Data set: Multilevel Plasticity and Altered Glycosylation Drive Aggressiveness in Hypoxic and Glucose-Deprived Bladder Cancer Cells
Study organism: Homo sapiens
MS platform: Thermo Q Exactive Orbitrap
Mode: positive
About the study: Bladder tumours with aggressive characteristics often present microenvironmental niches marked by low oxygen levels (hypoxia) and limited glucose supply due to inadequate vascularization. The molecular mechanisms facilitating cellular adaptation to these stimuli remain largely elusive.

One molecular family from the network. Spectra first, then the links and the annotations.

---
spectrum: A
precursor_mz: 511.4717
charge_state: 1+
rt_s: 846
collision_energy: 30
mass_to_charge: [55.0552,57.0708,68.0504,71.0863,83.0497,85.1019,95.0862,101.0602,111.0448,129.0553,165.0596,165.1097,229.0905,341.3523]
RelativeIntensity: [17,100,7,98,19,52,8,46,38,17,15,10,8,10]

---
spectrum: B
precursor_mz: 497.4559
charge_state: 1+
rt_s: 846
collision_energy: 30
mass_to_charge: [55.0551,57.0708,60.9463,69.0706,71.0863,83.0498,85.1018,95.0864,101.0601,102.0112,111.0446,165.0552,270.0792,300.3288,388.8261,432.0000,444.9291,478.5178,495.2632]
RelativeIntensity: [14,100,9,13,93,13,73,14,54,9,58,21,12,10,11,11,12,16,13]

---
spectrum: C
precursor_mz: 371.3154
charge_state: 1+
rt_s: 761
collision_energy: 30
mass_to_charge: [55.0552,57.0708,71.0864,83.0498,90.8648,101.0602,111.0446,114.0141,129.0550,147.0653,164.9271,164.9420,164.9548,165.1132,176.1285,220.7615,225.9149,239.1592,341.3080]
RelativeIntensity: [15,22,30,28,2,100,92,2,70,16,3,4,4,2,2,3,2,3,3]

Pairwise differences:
A - C: 140.1563 (+C10H20)
A - B: 14.0158 (+CH2)

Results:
C: [M+H]+ of Di(2-ethylhexyl) adipate (C22H42O4); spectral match. CCCCC(CC)COC(=O)CCCCC(=O)OCC(CC)CCCC. Belongs to Lipids and lipid-like molecules > Fatty Acyls.
A: The ion is C32H63O4+. Class: Fatty Acyls.
B: Best ion formula, uncertain: C31H61O4+. Class: Fatty Acyls.
